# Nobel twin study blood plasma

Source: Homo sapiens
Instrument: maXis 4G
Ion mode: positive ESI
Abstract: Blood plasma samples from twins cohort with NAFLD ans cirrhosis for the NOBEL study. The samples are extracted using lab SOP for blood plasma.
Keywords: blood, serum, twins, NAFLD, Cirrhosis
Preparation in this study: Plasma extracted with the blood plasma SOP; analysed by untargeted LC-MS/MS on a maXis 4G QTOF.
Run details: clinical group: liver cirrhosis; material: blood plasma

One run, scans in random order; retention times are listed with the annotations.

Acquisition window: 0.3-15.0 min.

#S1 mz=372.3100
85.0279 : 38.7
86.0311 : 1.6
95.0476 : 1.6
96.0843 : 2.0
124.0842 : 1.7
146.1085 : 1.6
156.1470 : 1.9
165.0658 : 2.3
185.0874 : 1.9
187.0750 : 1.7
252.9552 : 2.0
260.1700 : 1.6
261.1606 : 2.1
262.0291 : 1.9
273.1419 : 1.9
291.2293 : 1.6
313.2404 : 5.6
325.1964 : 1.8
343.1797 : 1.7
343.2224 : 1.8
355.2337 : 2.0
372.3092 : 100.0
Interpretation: The ion is C21H42NO4+. Class: Fatty Acyls. (p = 0.93). Eluted at 6.8 min.

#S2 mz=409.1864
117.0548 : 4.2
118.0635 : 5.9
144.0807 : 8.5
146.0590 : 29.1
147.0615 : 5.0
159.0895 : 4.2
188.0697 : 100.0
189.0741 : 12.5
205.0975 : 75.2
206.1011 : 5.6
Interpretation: Assigned ions: 205.0975 C11H13N2O2+, 188.0697 C11H10NO2+, 146.0590 C9H8NO+, 144.0807 C10H10N+. The ion is C22H25N4O4+. Class: Indoles and derivatives. (p = 0.99). Eluted at 1.4 min.

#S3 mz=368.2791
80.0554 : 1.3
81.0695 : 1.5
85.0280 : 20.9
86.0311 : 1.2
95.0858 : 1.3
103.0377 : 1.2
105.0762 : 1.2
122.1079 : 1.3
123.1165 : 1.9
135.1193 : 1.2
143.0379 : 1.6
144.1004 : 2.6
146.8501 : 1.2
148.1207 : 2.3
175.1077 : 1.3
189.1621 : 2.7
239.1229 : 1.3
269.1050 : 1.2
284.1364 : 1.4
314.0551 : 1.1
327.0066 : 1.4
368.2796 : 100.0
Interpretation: Peaks explained: 123.1165 C9H15+, 85.0280 C4H5O2+, 81.0695 C6H9+. The ion is C21H38NO4+. Class: Fatty Acyls. (p = 0.96). Eluted at 5.8 min.

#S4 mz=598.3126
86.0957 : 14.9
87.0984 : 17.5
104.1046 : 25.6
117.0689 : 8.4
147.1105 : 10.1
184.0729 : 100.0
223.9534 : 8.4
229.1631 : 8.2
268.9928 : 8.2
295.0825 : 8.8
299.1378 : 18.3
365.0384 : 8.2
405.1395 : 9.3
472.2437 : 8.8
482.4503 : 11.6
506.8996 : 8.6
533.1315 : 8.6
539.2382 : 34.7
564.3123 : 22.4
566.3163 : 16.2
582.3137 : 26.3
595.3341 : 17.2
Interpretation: The ion is C28H50NNaO9P+. Class: Glycerophospholipids. Another ion of the same compound would help confirm this. (p = 0.93). Eluted at 4.7 min.

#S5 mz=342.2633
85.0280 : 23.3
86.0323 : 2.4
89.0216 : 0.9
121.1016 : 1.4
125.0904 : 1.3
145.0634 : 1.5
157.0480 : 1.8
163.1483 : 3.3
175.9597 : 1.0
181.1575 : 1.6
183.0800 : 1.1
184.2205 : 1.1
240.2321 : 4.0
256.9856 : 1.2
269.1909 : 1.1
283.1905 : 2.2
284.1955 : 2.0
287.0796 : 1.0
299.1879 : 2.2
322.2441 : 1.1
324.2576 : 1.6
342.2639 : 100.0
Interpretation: The ion is C19H36NO4+. Class: Fatty Acyls. (p = 0.99). Eluted at 5.3 min.

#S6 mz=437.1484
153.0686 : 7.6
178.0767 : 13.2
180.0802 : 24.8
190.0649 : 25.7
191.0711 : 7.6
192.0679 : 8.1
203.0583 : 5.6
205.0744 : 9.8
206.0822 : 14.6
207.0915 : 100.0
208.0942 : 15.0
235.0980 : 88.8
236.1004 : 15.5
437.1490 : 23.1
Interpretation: Losartan carboxylic acid, C22H21ClN6O2, [M+H]+, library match (level 2). SMILES CCCCc1nc(Cl)c(C(=O)O)n1Cc1ccc(-c2ccccc2-c2nn[nH]n2)cc1. Class: Benzenoids > Benzene and substituted derivatives. Eluted at 5.2 min.

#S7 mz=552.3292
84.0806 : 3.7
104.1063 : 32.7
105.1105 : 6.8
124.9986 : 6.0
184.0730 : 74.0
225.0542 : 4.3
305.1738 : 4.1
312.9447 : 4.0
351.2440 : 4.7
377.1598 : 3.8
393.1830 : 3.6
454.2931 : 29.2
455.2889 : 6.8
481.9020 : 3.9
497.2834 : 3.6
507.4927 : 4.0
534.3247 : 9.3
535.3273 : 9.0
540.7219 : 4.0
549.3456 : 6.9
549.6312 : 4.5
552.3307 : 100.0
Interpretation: The ion is C26H51NO9P+. (p = 0.96). Eluted at 4.8 min.

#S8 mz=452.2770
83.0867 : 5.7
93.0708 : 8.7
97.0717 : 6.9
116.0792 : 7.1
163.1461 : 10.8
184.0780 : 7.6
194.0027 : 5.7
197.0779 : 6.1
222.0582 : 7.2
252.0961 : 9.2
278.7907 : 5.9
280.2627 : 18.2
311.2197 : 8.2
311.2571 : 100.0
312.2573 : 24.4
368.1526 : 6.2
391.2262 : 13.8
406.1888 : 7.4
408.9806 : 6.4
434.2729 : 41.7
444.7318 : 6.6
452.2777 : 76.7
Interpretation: Assigned ions: 311.2571 C19H35O3+, 311.2197 C18H31O4+, 280.2627 C18H34NO+. The ion is C21H43NO7P+. Class: Glycerophospholipids. (p = 0.97). Eluted at 6.6 min.

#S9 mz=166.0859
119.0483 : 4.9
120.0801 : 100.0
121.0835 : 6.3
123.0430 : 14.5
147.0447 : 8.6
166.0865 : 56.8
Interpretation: Best structure, with high confidence: Phenylalanine, NC(Cc1ccccc1)C(=O)O (C9H11NO2, [M+H]+). Class: Carboxylic acids and derivatives. (p = 0.90). Eluted at 0.5 min.
Structure candidates for C9H11NO2 [M+H]+, most likely first: Phenylalanine, NC(Cc1ccccc1)C(=O)O (90%); something else (10%)

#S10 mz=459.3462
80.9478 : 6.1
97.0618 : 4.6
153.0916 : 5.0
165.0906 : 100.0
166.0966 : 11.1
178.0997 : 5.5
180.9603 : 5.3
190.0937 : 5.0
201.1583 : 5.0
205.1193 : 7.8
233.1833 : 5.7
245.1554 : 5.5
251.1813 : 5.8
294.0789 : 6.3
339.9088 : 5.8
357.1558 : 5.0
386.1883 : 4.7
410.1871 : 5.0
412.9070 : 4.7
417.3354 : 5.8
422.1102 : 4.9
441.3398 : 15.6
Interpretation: The ion is C29H47O4+. Class: Prenol lipids. (p = 0.91). Eluted at 6.3 min.

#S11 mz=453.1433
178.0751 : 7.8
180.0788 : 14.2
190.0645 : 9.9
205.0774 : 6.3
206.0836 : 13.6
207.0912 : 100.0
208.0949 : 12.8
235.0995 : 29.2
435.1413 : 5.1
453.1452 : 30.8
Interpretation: Fragments: 235.0995 C13H16ClN2+, 207.0912 C14H11N2+, 205.0774 C13H14Cl+, 190.0645 C14H8N+. Ion C22H22ClN6O3+, likely [M+H]+ of C22H21ClN6O3; structure open. (p = 0.91). Eluted at 3.8 min.
Structure candidates for C22H21ClN6O3 [M+H]+, most likely first: CC(O)CCc1nc(Cl)c(C(=O)O)n1Cc1ccc(-c2ccccc2-c2nn[nH]n2)cc1 (in silico) (9%); CCCC(O)c1nc(Cl)c(C(=O)O)n1Cc1ccc(-c2ccccc2-c2nn[nH]n2)cc1 (in silico) (3%); something else (88%)

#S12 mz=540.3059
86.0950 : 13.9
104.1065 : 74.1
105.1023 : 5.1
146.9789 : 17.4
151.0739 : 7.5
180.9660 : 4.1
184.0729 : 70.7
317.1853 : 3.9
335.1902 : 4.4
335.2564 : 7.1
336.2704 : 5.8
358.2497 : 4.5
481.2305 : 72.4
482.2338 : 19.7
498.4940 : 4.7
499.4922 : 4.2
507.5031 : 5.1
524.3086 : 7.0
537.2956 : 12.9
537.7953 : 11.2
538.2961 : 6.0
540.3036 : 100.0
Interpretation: The ion is C26H48NNaO7P+. Class: Glycerophospholipids. (p = 0.99). Eluted at 6.6 min.

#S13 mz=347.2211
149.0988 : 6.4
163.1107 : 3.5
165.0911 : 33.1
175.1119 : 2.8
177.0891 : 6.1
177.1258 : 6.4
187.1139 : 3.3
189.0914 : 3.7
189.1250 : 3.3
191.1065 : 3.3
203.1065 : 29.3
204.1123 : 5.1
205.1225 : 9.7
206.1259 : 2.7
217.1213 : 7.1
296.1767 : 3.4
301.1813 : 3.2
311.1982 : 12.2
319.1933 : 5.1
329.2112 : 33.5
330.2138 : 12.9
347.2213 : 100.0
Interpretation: Fragment formulas: 329.2112 C21H29O3+, 203.1065 C13H15O2+, 165.0911 C10H13O2+. Ion C21H31O4+, likely [M+H]+ of C21H30O4; structure open. (p = 0.92). Eluted at 4.9 min.
Structure candidates for C21H30O4 [M+H]+, most likely first: Cc1c(C)c2c(c(C)c1O)C=CC(C)(CCCC(C)CCC(=O)O)O2 (in silico) (13%); something else (87%)

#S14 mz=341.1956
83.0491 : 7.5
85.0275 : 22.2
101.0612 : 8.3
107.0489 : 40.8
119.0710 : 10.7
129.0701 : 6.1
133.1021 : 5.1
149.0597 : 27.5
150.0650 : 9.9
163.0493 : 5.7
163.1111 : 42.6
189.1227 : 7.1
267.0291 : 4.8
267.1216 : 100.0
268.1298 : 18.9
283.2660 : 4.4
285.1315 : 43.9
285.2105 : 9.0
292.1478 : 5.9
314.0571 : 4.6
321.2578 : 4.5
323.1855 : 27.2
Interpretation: The ion is C18H29O6+. Class: Benzene and substituted derivatives. (p = 0.97). Eluted at 5.9 min.

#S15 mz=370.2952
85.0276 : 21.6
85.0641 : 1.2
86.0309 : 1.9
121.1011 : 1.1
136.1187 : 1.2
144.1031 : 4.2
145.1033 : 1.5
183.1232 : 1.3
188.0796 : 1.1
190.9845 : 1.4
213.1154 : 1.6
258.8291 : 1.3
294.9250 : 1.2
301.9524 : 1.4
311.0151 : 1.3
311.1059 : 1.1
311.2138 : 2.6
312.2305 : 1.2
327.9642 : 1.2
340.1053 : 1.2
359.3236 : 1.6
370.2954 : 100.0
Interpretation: The ion is C21H40NO4+. (p = 0.98). Eluted at 6.3 min.

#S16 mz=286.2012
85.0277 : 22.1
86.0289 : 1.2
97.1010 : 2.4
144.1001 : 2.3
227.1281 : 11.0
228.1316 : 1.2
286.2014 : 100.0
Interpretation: The ion is C15H28NO4+. Class: Fatty Acyls. (p = 1.00). Eluted at 3.0 min.

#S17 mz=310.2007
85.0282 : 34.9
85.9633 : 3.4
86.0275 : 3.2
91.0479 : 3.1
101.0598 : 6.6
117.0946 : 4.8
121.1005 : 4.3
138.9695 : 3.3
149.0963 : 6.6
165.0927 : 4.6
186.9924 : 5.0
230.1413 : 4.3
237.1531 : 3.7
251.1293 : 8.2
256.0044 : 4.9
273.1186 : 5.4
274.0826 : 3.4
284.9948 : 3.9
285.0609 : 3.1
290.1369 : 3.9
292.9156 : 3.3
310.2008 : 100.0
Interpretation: The ion is C17H28NO4+. Class: Fatty Acyls. (p = 0.96). Eluted at 3.6 min.

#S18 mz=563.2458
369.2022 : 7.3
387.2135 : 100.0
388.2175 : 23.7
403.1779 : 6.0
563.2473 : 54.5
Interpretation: Ion C27H40NaO11+, likely [M+Na]+ of C27H40O11; structure open. (p = 0.93). Eluted at 5.0 min.

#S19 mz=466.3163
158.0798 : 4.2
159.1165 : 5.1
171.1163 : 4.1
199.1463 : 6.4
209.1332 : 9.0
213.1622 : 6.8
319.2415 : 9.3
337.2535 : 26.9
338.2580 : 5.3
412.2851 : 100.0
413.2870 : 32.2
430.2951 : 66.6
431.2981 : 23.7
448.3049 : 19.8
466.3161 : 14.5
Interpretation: Peaks explained: 448.3049 C26H42NO5+, 430.2951 C26H40NO4+, 412.2851 C26H38NO3+, 319.2415 C24H31+, 213.1622 C16H21+, 159.1165 C12H15+. C26H43NO6, seen as [M+H]+. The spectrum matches glycocholic acid, CC(CCC(=O)NCC(=O)O)C1CCC2C3C(O)CC4CC(O)CCC4(C)C3CC(O)C12C (MSI level 2). Compound class: Lipids and lipid-like molecules / Steroids and steroid derivatives. Eluted at 4.8 min.

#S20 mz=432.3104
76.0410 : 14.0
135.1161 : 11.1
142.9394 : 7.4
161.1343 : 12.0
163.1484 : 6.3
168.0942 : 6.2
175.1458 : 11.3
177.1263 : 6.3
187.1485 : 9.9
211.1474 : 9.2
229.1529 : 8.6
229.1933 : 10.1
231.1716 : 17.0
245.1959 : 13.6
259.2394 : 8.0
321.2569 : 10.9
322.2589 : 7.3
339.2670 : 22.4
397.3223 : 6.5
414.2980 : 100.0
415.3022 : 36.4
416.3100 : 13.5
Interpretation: Assigned ions: 414.2980 C26H40NO3+, 339.2670 C24H35O+, 135.1161 C10H15+. The ion is C26H42NO4+. (p = 1.00). Eluted at 5.6 min.

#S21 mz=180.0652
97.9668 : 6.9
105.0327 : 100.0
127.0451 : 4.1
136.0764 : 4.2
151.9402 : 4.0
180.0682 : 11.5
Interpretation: The ion is C9H10NO3+. (p = 0.97). Eluted at 1.6 min.

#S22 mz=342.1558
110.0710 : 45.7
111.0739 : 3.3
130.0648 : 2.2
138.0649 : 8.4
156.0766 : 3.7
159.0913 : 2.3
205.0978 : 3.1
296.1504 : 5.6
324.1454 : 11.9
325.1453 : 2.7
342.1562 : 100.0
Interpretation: Level 2: His Trp from METLIN | C17H19N5O3 | [M+H]+ | c1[nH]c2ccccc2c1CC(NC(=O)C(N)Cc1c[nH]cn1)C(=O)O. Class: Organic acids and derivatives / Carboxylic acids and derivatives. Eluted at 1.2 min.
